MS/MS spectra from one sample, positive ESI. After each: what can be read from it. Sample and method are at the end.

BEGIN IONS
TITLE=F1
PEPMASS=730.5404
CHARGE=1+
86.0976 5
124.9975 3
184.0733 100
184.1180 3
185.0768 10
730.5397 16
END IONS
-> Composition C40H77NO8P+; not identified further. Elutes at 1362 s.
Peak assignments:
- 184.0733: C5H15NO4P+
- 730.5397: C40H77NO8P+ precursor

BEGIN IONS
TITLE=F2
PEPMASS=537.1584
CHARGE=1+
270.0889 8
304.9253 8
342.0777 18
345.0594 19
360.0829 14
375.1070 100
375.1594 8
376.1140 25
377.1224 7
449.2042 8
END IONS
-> Ion C25H29O13+, likely [M+H]+ of C25H28O13; structure open. Elutes at 595 s.
Peak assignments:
- 345.0594: C17H13O8+ (C8H16O5 lost)
- 360.0829: C18H16O8+•
- 375.1070: C19H19O8+ (C6H10O5 lost)
- 376.1140: C19H20O8+•
- 377.1224: C19H21O8+ (C6H8O5 lost)

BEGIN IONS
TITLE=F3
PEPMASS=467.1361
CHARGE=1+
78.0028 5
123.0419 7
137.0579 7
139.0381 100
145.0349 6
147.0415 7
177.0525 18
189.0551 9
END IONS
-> Level 4: C21H17F2N8O3+. Elutes at 587 s.
Peak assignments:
- 139.0381: C7H7O3+

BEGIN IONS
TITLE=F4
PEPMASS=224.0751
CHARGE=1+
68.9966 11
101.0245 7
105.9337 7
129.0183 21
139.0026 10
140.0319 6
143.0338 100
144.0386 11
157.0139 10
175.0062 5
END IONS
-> Ion C7H14NO7+, likely [M+NH4]+ of C7H10O7; structure open. Elutes at 173 s.
Ranked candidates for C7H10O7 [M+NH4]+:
- 3-Hydroxy-3-(methoxycarbonyl)pentanedioic acid, COC(=O)C(O)(CC(=O)O)CC(=O)O: 11%
- 2-hydroxy-2-(2-methoxy-2-oxoethyl)butanedioic acid, COC(=O)CC(O)(CC(=O)O)C(=O)O: 8%
- not listed: 81%
Peak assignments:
- 68.9966: C3HO2+ (C4H13NO5 lost)
- 129.0183: C5H5O4+ (C2H9NO3 lost)
- 143.0338: C6H7O4+ (CH7NO3 lost)
- 157.0139: C6H5O5+ (CH9NO2 lost)

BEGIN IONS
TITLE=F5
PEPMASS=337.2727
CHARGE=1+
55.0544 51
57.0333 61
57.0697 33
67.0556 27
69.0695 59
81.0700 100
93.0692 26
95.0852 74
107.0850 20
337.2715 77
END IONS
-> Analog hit: MG 18:1 | [M+H-H2O]+ | delta -2.0157 | -H2. That gives C21H37O3+. The scaffold is a hypothesis. Elutes at 1570 s.
Peak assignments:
- 55.0544: C4H7+
- 57.0333: C3H5O+
- 57.0697: C4H9+
- 69.0695: C5H9+
- 81.0700: C6H9+
- 93.0692: C7H9+
- 95.0852: C7H11+
- 107.0850: C8H11+
- 337.2715: C21H37O3+ precursor

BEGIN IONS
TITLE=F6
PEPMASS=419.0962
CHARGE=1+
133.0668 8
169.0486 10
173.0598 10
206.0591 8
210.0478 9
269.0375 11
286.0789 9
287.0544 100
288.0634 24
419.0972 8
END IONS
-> Composition C20H19O10+; not identified further. Elutes at 304 s.
Peak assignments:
- 173.0598: C11H9O2+
- 287.0544: C15H11O6+ (C5H8O4 lost)
- 288.0634: C15H12O6+•
- 419.0972: C20H19O10+ precursor

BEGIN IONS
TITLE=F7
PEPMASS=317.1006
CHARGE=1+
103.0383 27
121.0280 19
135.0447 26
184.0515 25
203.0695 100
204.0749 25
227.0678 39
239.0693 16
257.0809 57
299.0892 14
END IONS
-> Composition C17H17O6+; not identified further. Elutes at 379 s.
Peak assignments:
- 103.0383: C4H7O3+
- 121.0280: C7H5O2+ (C10H12O4 lost)
- 135.0447: C8H7O2+ (C9H10O4 lost)
- 184.0515: C12H8O2+•
- 203.0695: C12H11O3+ (C5H6O3 lost)
- 257.0809: C15H13O4+ (C2H4O2 lost)

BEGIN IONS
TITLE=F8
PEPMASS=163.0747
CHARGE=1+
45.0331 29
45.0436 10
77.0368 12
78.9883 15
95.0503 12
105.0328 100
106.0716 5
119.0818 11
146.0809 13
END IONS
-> Ion C10H11O2+, likely [M+H]+ of C10H10O2; structure open. Elutes at 1191 s.
Ranked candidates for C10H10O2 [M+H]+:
- Benzoylacetone, CC(=O)CC(=O)c1ccccc1: 44%
- 1-(7-methoxycyclohepta-1,3,4,6-tetraen-1-yl)ethanone, COC1=CC=C=CC=C1C(C)=O: 16%
- Allyl benzoate, C=CCOC(=O)c1ccccc1: 10%
- not listed: 30%
Peak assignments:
- 45.0331: C2H5O+ (C8H6O lost)
- 105.0328: C7H5O+ (C3H6O lost)

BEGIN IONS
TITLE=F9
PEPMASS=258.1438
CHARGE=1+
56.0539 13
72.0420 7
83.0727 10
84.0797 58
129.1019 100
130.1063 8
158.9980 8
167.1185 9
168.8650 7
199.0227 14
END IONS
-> Ion C11H20N3O4+, likely [M+H]+ of C11H19N3O4; structure open. Elutes at 144 s.
Ranked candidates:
- lysylglutamic acid, NCCCCC(N)C(=O)NC(CCC(=O)O)C(=O)O as [M+H-H2O]+: 6%
- C=C(NC(C)=O)C(=O)NC(CCCCN)C(=O)O as [M+H]+ (in silico): 6%
- gamma-Glutamyllysine, NCCCCC(NC(=O)CCC(N)C(=O)O)C(=O)O as [M+H-H2O]+: 5%
- PyroGlu-Lys, NCCCCC(NC(=O)C1CCC(=O)N1)C(=O)O as [M+H]+: 3%
- not listed: 80%
Peak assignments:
- 129.1019: C6H13N2O+ (C5H7NO3 lost)
- 167.1185: C9H15N2O+ (C2H5NO3 lost)

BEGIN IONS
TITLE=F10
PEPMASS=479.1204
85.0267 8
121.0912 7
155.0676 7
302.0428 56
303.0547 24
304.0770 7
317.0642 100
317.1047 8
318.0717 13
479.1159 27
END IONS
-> No annotation. Elutes at 556 s.

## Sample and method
Species: Nepenthes x ventrata
Acquired on: Bruker Daltonics maXis series
Treatment: untreated (no prey)
Time: 72 h
Method: concentrated injection, positive mode
Extract: polar (methanol buffer)
Material: pitcher tissue
Data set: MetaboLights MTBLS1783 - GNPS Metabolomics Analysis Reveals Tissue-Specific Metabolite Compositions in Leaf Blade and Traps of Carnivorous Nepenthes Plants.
Keywords: GNPS Metabolomics MetaboLights
